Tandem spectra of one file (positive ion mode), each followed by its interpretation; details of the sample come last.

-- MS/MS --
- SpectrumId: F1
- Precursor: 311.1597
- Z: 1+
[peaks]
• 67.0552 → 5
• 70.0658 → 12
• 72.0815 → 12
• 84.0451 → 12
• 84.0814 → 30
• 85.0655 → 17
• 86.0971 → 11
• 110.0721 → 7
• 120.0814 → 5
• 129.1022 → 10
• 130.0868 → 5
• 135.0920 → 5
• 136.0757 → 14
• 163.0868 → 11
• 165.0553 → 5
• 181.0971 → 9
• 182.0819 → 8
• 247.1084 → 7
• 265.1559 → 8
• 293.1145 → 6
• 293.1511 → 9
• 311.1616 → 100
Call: Assigned ions: 136.0757 C8H10NO+, 85.0655 C5H9O+, 84.0814 C5H10N+, 70.0658 C4H8N+. Ion C15H23N2O5+, likely [M+H]+ of C15H22N2O5; structure open. Confidence 0.70. It comes off at 0.5 min.

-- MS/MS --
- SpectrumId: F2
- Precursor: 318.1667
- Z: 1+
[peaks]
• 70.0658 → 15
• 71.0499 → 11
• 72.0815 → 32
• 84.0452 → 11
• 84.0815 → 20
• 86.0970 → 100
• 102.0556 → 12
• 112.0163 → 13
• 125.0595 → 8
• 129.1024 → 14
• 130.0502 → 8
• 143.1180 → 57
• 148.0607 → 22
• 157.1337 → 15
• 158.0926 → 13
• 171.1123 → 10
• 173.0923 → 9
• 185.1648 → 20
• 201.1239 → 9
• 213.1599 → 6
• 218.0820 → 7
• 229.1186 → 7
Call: Ion C13H24N3O6+, likely [M+H]+ of C13H23N3O6; structure open. Confidence 0.96. It comes off at 0.5 min.

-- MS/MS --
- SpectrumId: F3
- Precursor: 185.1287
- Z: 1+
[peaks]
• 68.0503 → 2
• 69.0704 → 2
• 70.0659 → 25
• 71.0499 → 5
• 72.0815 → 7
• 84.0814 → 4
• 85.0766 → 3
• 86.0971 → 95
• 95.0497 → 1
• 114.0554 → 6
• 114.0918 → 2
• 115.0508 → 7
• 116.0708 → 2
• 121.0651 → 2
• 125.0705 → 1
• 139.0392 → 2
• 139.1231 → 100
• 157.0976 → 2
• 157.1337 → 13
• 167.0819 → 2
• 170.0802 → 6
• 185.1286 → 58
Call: Composition C9H17N2O2+; not identified further. May be an in-source fragment. Confidence 0.99. It comes off at 0.6 min.

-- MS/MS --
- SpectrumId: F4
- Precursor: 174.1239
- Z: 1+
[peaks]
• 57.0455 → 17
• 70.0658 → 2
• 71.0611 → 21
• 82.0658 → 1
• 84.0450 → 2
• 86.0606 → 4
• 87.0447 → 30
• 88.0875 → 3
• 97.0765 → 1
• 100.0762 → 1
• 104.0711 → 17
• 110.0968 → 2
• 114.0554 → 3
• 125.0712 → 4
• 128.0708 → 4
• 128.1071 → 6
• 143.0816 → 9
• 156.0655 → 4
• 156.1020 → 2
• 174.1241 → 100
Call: Ion C7H16N3O2+, likely [M+H]+ of C7H15N3O2; structure open. Confidence 0.95. It comes off at 0.4 min.
Possible structures for C7H15N3O2 [M+H]+ (probability): CN=C(NC)NCCCC(=O)O (in silico): 0.22; none of these: 0.78

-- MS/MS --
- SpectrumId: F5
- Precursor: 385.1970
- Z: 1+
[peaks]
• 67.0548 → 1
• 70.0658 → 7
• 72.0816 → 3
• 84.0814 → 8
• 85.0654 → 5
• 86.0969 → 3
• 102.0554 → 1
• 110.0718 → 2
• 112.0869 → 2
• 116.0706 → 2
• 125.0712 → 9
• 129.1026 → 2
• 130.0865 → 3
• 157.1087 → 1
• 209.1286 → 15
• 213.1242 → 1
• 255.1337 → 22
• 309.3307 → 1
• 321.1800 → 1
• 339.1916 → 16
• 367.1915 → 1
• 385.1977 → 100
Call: Tentative composition C18H29N2O7+. Confidence 0.80. It comes off at 0.5 min.

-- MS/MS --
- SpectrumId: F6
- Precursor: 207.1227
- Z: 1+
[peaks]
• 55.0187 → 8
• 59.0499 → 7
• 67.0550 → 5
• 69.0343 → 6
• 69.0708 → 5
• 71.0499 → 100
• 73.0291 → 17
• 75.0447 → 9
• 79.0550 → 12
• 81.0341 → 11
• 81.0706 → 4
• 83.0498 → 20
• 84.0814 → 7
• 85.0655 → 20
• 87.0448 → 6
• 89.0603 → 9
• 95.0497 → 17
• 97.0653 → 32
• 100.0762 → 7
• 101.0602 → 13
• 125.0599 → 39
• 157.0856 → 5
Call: Ion C9H19O5+, likely [M+H]+ of C9H18O5; structure open. Confidence 0.99. It comes off at 0.4 min.
Possible structures for C9H18O5 [M+H]+ (probability): 4-methoxy-2-(methoxymethyl)-6-methyloxane-3,5-diol, COCC1OC(C)C(O)C(OC)C1O: 0.10; 5-methoxy-6-(methoxymethyl)-2-methyloxane-3,4-diol, COCC1OC(C)C(O)C(O)C1OC: 0.07; 6-(hydroxymethyl)-4,5-dimethoxy-2-methyloxan-3-ol, COC1C(CO)OC(C)C(O)C1OC: 0.04; none of these: 0.79

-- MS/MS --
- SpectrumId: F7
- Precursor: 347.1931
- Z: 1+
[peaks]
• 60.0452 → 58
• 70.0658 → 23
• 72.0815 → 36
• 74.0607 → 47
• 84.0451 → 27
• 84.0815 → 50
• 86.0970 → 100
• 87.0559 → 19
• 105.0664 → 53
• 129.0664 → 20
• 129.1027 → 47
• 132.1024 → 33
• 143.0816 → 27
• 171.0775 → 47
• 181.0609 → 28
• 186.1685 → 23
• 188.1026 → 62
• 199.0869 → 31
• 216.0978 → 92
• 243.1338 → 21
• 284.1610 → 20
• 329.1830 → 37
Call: Main product ions: 216.0978 C8H14N3O4+, 188.1026 C7H14N3O3+, 86.0970 C5H12N+, 60.0452 C2H6NO+. Ion C14H27N4O6+, likely [M+H]+ of C14H26N4O6; structure open. Confidence 0.96. It comes off at 0.6 min.

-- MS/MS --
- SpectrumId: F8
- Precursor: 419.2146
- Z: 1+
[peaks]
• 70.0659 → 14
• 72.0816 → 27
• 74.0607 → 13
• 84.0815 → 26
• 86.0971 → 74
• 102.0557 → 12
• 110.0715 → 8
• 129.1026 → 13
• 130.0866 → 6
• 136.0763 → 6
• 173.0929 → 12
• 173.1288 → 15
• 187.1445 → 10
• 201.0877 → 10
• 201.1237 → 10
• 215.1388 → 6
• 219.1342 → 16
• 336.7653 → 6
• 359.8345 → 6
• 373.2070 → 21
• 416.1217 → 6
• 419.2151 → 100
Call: Ion C17H31N4O8+, likely [M+H]+ of C17H30N4O8; structure open. Confidence 0.92. It comes off at 0.6 min.

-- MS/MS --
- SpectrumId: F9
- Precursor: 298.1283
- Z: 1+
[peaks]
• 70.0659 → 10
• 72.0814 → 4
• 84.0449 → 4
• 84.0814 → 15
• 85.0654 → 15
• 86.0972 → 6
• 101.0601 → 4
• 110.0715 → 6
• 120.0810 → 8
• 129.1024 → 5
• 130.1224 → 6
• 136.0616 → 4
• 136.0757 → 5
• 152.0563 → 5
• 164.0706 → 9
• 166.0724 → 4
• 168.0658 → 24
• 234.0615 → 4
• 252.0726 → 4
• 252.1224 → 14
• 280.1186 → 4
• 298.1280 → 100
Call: Ion C14H20NO6+, likely [M+H]+ of C14H19NO6; structure open. Confidence 0.82. It comes off at 0.4 min.

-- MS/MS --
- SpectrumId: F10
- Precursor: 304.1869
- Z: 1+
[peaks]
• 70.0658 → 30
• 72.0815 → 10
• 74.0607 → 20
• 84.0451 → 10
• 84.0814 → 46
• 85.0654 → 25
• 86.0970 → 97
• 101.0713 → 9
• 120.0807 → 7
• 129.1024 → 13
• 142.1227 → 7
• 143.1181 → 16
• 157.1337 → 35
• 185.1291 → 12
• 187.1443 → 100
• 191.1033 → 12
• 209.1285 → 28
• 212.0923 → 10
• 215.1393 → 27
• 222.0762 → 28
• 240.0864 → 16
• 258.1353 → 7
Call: Main product ions: 187.1443 C9H19N2O2+, 157.1337 C8H17N2O+, 86.0970 C5H12N+, 84.0814 C5H10N+. Ion C13H26N3O5+, likely [M+H]+ of C13H25N3O5; structure open. Class: Polypeptides. Confidence 0.94. It comes off at 0.6 min.
Possible structures for C13H25N3O5 [M+H]+ (probability): Ile-Ala-Thr, CCC(C)C(N)C(=O)NC(C)C(=O)NC(C(=O)O)C(C)O: 0.23; Leu-Ala-Thr, CC(C)CC(N)C(=O)NC(C)C(=O)NC(C(=O)O)C(C)O: 0.06; none of these: 0.71

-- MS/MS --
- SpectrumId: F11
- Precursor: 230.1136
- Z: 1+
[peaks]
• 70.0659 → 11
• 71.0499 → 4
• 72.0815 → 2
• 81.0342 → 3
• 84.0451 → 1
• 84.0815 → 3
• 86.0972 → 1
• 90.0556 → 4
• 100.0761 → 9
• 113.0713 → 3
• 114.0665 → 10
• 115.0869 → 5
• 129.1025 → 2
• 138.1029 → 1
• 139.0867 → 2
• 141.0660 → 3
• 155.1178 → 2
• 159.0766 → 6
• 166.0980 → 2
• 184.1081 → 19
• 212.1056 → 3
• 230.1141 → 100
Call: Composition C9H16N3O4+; not identified further. Confidence 0.92. It comes off at 0.4 min.

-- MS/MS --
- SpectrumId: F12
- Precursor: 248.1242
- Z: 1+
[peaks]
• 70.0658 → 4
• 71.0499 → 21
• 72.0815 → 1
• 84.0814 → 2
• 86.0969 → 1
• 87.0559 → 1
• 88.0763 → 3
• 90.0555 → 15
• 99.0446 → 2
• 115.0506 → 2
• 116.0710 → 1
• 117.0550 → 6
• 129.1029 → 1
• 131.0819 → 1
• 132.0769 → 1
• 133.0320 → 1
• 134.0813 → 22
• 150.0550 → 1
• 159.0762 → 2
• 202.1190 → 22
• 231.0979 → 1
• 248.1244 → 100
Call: Composition C9H18N3O5+; not identified further. This ion alone may not settle the call. Confidence 0.97. It comes off at 0.4 min.

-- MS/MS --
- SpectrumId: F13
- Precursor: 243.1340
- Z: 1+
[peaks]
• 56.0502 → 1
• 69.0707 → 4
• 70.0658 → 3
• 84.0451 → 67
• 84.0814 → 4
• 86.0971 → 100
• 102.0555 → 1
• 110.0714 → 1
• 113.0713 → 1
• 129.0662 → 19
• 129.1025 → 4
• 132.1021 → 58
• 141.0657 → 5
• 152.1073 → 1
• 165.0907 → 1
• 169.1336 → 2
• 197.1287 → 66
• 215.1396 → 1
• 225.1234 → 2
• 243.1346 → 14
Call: Fragment formulas: 197.1287 C10H17N2O2+, 141.0657 C6H9N2O2+, 132.1021 C6H14NO2+, 129.0662 C5H9N2O2+, 86.0971 C5H12N+, 84.0451 C4H6NO+. Composition C11H19N2O4+; not identified further. Confidence 1.00. It comes off at 0.6 min.

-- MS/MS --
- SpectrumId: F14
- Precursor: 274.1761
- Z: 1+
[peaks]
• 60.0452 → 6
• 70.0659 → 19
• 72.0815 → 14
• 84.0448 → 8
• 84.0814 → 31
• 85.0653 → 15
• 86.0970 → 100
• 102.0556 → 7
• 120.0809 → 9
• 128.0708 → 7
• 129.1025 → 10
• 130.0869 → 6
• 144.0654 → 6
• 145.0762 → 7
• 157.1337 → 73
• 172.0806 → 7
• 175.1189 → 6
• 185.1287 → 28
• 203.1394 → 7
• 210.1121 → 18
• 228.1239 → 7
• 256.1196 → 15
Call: Ion C12H24N3O4+, likely [M+H]+ of C12H23N3O4; structure open. Class: Polypeptides. Confidence 0.95. It comes off at 0.6 min.
Possible structures for C12H23N3O4 [M+H]+ (probability): Ile-Ala-Ala, CCC(C)C(N)C(=O)NC(C)C(=O)NC(C)C(=O)O: 0.15; Leu-Ala-Ala, CC(C)CC(N)C(=O)NC(C)C(=O)NC(C)C(=O)O: 0.11; none of these: 0.74

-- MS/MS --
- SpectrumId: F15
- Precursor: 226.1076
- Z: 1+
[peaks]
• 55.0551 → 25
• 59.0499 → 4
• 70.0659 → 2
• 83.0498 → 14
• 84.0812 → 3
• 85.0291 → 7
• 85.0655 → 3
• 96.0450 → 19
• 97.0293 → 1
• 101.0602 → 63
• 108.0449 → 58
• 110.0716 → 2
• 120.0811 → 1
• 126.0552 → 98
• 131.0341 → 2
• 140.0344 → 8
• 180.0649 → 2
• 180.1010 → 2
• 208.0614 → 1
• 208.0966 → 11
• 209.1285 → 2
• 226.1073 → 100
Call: Ion C11H16NO4+, likely [M+H]+ of C11H15NO4; structure open. Confidence 0.85. It comes off at 0.4 min.

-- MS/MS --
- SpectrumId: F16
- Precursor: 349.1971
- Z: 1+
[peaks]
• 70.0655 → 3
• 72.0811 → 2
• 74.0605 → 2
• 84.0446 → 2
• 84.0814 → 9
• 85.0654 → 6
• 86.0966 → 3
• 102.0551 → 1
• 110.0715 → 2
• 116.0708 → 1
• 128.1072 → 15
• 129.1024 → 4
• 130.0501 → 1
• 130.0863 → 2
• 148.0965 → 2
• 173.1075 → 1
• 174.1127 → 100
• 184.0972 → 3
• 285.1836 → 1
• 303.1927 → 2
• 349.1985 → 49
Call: Peaks explained: 174.1127 C8H16NO3+, 128.1072 C7H14NO+, 85.0654 C5H9O+, 84.0814 C5H10N+. Ion C15H29N2O7+, likely [M+H]+ of C15H28N2O7; structure open. Confidence 0.90. It comes off at 0.4 min.

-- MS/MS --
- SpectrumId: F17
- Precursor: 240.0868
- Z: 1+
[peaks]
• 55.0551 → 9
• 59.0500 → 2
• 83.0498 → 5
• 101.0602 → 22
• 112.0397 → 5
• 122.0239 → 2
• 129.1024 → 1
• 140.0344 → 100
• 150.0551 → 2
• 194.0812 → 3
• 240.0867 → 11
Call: Ion C11H14NO5+, likely [M+H]+ of C11H13NO5; structure open. Class: Pyridines and derivatives. Confidence 0.95. It comes off at 0.4 min.

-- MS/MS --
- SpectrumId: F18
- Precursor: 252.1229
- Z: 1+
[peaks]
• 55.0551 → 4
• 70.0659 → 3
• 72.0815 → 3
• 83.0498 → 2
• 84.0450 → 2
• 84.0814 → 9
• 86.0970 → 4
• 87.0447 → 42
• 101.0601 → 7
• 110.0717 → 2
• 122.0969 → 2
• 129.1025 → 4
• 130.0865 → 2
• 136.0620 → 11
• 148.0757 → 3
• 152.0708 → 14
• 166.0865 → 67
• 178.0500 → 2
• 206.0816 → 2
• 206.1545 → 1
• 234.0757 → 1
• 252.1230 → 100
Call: Composition C13H18NO4+; not identified further. Confidence 0.99. It comes off at 0.4 min.

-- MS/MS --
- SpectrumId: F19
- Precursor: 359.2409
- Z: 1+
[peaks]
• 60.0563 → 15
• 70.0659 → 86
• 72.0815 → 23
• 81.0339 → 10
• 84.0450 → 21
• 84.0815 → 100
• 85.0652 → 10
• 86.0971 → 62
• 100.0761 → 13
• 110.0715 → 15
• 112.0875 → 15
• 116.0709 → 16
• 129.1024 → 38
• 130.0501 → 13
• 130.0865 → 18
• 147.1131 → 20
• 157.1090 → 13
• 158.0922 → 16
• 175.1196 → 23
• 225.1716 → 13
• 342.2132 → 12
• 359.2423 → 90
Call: Ion C15H31N6O4+, likely [M+H]+ of C15H30N6O4; structure open. Confidence 0.92. It comes off at 0.4 min.
Possible structures for C15H30N6O4 [M+H]+ (probability): Arg-Leu-Ala, CC(C)CC(NC(=O)C(N)CCCN=C(N)N)C(=O)NC(C)C(=O)O: 0.16; Arg-Ile-Ala, CCC(C)C(NC(=O)C(N)CCCN=C(N)N)C(=O)NC(C)C(=O)O: 0.09; none of these: 0.75

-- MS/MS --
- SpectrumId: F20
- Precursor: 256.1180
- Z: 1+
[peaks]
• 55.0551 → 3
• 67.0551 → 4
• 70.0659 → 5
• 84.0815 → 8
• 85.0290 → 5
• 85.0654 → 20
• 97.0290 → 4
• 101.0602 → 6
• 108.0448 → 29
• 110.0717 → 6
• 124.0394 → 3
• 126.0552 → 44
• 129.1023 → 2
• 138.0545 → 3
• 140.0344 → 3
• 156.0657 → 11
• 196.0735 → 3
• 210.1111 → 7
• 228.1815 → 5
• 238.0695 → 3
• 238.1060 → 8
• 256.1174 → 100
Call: Composition C12H18NO5+; not identified further. Confidence 0.99. It comes off at 0.4 min.

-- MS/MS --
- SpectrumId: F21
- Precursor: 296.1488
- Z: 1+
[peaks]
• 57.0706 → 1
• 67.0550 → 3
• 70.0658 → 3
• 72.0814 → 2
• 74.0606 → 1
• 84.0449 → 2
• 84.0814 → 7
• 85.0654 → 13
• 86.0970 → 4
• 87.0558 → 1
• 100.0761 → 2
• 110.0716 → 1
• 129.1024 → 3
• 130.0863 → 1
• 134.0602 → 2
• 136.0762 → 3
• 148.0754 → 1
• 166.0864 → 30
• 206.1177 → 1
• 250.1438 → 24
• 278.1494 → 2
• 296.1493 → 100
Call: Main product ions: 250.1438 C14H20NO3+, 166.0864 C9H12NO2+, 85.0654 C5H9O+, 84.0814 C5H10N+. Best formula C15H21NO5 as [M+H]+; not identified further. It comes off at 0.5 min.

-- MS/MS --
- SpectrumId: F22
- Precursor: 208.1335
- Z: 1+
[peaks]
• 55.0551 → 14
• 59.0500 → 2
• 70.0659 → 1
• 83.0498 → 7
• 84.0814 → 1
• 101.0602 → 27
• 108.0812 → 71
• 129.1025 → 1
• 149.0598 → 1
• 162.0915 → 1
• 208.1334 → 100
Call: Composition C12H18NO2+; not identified further. Confidence 1.00. It comes off at 0.5 min.

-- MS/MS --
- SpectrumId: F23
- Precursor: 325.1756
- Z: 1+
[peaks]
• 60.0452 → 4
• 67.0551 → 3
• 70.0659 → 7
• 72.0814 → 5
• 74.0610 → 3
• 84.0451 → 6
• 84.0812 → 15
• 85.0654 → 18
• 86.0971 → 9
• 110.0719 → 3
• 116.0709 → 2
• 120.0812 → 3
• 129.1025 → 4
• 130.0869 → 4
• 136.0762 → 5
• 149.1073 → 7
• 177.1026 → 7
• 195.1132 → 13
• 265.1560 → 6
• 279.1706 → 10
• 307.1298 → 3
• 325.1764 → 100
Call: Main product ions: 279.1706 C15H23N2O3+, 195.1132 C10H15N2O2+, 85.0654 C5H9O+, 84.0812 C5H10N+. Tentative composition C16H25N2O5+. Confidence 0.72. It comes off at 0.6 min.

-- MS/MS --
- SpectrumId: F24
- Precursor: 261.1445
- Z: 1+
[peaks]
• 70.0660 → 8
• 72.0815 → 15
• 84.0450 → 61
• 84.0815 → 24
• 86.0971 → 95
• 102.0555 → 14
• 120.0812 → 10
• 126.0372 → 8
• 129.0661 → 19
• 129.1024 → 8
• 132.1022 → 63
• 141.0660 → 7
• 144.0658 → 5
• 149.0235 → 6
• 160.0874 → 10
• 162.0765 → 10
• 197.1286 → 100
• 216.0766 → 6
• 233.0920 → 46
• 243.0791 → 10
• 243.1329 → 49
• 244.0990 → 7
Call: Ion C11H21N2O5+, likely [M+H]+ of C11H20N2O5; structure open. Class: Carboxylic acids and derivatives. Confidence 0.96. It comes off at 0.6 min.
Possible structures for C11H20N2O5 [M+H]+ (probability): Glu-Leu, CC(C)CC(NC(=O)C(N)CCC(=O)O)C(=O)O: 0.19; glutamylisoleucine, CCC(C)C(NC(=O)C(N)CCC(=O)O)C(=O)O: 0.10; none of these: 0.71

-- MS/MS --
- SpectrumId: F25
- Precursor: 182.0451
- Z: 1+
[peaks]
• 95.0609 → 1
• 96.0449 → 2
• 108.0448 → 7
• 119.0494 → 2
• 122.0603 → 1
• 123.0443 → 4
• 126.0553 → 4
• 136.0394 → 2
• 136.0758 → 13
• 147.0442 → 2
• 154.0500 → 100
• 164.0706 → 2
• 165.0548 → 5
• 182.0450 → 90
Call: Tentative composition C8H8NO4+. Confidence 0.81. It comes off at 0.5 min.

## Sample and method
Sample origin: Homo sapiens
MS platform: Q Exactive
Time: visit T2
Clinical group: rheumatoid arthritis
Method: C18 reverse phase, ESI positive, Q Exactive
Material: feces
Extract: methanol-water (1:1)
Treatment: anti-inflammatory diet
Project: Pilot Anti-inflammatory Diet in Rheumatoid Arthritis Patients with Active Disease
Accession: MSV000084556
